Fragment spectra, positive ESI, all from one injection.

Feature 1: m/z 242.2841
242.284:100[C16H36N+ precursor] 57.070:42[C4H9+] 116.071:38 71.086:29[C5H11+] 60.045:27 85.101:14[C6H13+] 111.044:5 80.948:5 184.889:5 89.060:4 85.029:3 153.054:3 73.029:2 85.897:2 53.914:2
Interpretation: Composition C16H36N+; not identified further. Likely class: Organonitrogen compounds. Observed at 291 s.

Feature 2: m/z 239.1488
89.060:100[C4H9O2+] 133.086:42 73.029:15[C3H5O2+] 195.123:11[C8H19O5+] 239.149:6[C10H23O6+ precursor] 177.112:4
Interpretation: Composition C10H23O6+; not identified further. Likely class: Organooxygen compounds. Possibly formed in the source. Observed at 291 s.

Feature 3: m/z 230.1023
230.103:100[C10H16NO5+ precursor] 104.071:72[C4H10NO2+] 212.092:26[C10H14NO4+] 126.055:17[C6H8NO2+] 132.066:16[C5H10NO3+] 200.092:14[C9H14NO4+] 69.034:10[C4H5O+] 56.050:9[C3H6N+] 202.107:8[C9H16NO4+] 99.044:7[C5H7O2+] 148.087:7 189.114:7 98.060:7[C5H8NO+] 184.097:7[C9H14NO3+] 182.081:4[C9H12NO3+] 57.034:4[C3H5O+] 121.973:4 81.034:4[C5H5O+]
Interpretation: Composition C10H16NO5+; not identified further. Observed at 291 s.

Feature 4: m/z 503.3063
89.060:100[C4H9O2+] 133.086:51 177.112:13[C8H17O4+] 73.028:12 80.948:12 87.044:10[C4H7O2+]
Interpretation: [M+H]+ of C22H46O12. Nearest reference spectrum undecaethylene glycol, OCCOCCOCCOCCOCCOCCOCCOCCOCCOCCOCCO; the fit is partial, so an isomer is as likely. Compound class: Organic oxygen compounds / Organooxygen compounds. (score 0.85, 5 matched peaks). Observed at 293 s.

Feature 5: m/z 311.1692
89.060:100[C4H9O2+] 73.029:78[C3H5O2+] 133.086:50 80.948:9 177.112:8[C8H17O4+] 283.174:7[C12H27O7+] 239.148:6[C10H23O6+] 284.092:6 82.945:6 156.077:6 156.012:5 266.080:5 87.044:4
Interpretation: C13H27O8+; most likely C13H26O8 as [M+H]+. No structure assigned. Likely class: Carboxylic acids and derivatives. Observed at 293 s.
Possible structures for C13H26O8 [M+H]+ (probability): O=COCCOCCOCCOCCOCCOCCO, p=0.58 | O=C(O)CCOCCOCCOCCOCCOCCO, p=0.03 | other, p=0.39

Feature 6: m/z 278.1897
278.190:100[C20H24N+ precursor] 233.133:34[C18H17+] 91.054:27[C7H7+] 105.070:27[C8H9+] 149.023:25 117.070:19[C9H9+] 80.948:17 191.086:11[C15H11+] 155.085:10[C12H11+] 204.044:10 205.101:8[C16H13+] 218.110:6[C17H14+•] 84.081:6[C5H10N+] 124.087:3 234.135:3 57.070:3[C4H9+] 178.079:3 82.945:2
Interpretation: Composition C20H24N+; not identified further. Likely class: Dibenzocycloheptenes. Observed at 294 s.

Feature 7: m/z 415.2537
89.060:100[C4H9O2+] 133.086:51 177.112:10[C8H17O4+] 73.029:6 87.044:6[C4H7O2+]
Interpretation: Formula C18H38O10, ion [M+H]+. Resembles Nonaethylene glycol (OCCOCCOCCOCCOCCOCCOCCOCCOCCO) but not peak for peak; possibly an isomer. (Organooxygen compounds). Observed at 295 s.

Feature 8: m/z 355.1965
89.060:100[C4H9O2+] 73.029:85[C3H5O2+] 133.086:49 308.899:17 177.112:9[C8H17O4+] 80.948:5 87.044:4 309.900:3 331.916:3
Interpretation: C15H31O9+; most likely C15H30O9 as [M+H]+. No structure assigned. Likely class: Carboxylic acids and derivatives. Observed at 296 s.
Possible structures for C15H30O9 [M+H]+ (probability): O=COCCOCCOCCOCCOCCOCCOCCO (in silico), p=0.22 | other, p=0.78

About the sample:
MS platform: Q Exactive
Study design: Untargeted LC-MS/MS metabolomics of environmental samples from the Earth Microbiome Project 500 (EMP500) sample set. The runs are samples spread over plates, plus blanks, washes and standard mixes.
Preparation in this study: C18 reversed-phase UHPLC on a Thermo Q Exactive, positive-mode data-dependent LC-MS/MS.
Sample metadata: method: C18 reversed-phase UHPLC, Q Exactive, positive mode; material: standard mix; run type: standard
Data set: EMP 500 Metabolomics
